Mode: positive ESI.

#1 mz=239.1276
strong (>30%): 203.1066 [C13H15O2+ (2 H2O lost)] 123.0442 [C7H7O2+]
medium (5-30%): 221.1170 [C13H17O3+ (H2O lost)] 161.0599 [C10H9O2+ (C3H10O2 lost)] 149.0600 [C9H9O2+ (C4H10O2 lost)] 198.1119 83.0861 [C6H11+]
weak (<5%): 204.1097 55.0550 [C4H7+] 175.0756 [C11H11O2+ (C2H8O2 lost)] 69.0706 [C5H9+] 84.0813 193.1216 194.1176 175.1113 119.0857 137.0598 175.1247
Annotation: C13H19O4+; most likely C13H18O4 as [M+H]+. No structure assigned. RT = 3.7 min.
Possible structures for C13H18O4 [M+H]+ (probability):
  7-(3,5-dihydroxyphenyl)heptanoic acid, O=C(O)CCCCCCc1cc(O)cc(O)c1 (in silico) 19%
  none of these 81%

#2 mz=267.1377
strong (>30%): 107.0495 [C7H7O+] 133.0648 [C9H9O+]
medium (5-30%): 267.1382 [C18H19O2+ (precursor)] 147.0804 [C10H11O+] 159.0806 [C11H11O+] 253.1185 121.0646 [C8H9O+] 222.1122 173.0965 [C12H13O+ (C6H6O lost)]
weak (<5%): 84.0815 158.1311 259.0542 105.0701 135.0806 90.9600 81.0703 153.1127 70.0657
Annotation: Ion formula C18H19O2+; adduct and structure open. RT = 3.7 min

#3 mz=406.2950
strong (>30%): 406.2966 [C24H40NO4+ (precursor)] 388.2859 [C24H38NO3+ (H2O lost)]
medium (5-30%): 70.0657 [C4H8N+] 86.0969 [C5H12N+] 84.0814 [C5H10N+] 159.1170 [C12H15+] 274.1062 175.1121 [C12H15O+] 381.1881 95.0858 [C7H11+] 72.0814 [C4H10N+] 213.1629 157.1011 [C12H13+] 163.9982
weak (<5%): 61.9499
Annotation: Tentative composition C24H40NO4+. RT = 3.7 min.
Possible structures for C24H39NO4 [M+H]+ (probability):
  CC(CCC(=O)O)C1CCC2C3C(=NO)CC4CC(O)CCC4(C)C3CCC12C 7%
  COCCNC(C)C1CCC2C3=CC(=O)C4CC(O)C(O)CC4(C)C3CCC21C 3%
  none of these 90%

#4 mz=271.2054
strong (>30%): 271.2055 [C19H27O+ (precursor)] 253.1952 [C19H25+ (H2O lost)]
medium (5-30%): 173.1324 [C13H17+ (C6H10O lost)] 147.1164 [C11H15+] 159.1171 [C12H15+] 145.1016 [C11H13+] 171.1168 [C13H15+] 143.0858 [C11H11+] 197.1329 [C15H17+ (C4H10O lost)] 81.0705 [C6H9+] 107.0861 [C8H11+] 95.0862 [C7H11+]
weak (<5%): 254.1982 121.1020 [C9H13+] 157.1010 [C12H13+] 161.0959 [C11H13O+] 119.0859 [C9H11+] 105.0704 [C8H9+]
Annotation: Ion formula C19H27O+; adduct and structure open. Likely class: Steroids and steroid derivatives. RT = 3.7 min

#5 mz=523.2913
strong (>30%): 70.0658 [C4H8N+] 263.1386 [C14H19N2O3+]
medium (5-30%): 120.0811 [C8H10N+] 86.0970 [C5H12N+] 84.0814 [C5H10N+] 233.1653 [C14H21N2O+] 116.0707 [C5H10NO2+] 264.1430 180.1021 [C10H14NO2+] 256.1289 [C11H18N3O4+]
weak (<5%): 192.7984 125.8521 59.0854
Annotation: Ion formula C29H39N4O5+; adduct and structure open. RT = 3.8 min

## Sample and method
Source: Rattus norvegicus
MS platform: Q Exactive
Study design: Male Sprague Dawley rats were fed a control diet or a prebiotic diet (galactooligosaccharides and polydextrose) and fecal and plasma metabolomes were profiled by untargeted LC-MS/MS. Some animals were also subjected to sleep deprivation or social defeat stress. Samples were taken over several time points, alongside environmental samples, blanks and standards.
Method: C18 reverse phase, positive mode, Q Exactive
Treatment: control diet
Time: time point 1
Extract: methanol-water methanol-water (1:1)
Latitude and longitude as deposited: 42.06 N, 87.67 W
Strain: Sprague Dawley
Material: feces
Project: ONR Primary - Stool and Plasma
Tags: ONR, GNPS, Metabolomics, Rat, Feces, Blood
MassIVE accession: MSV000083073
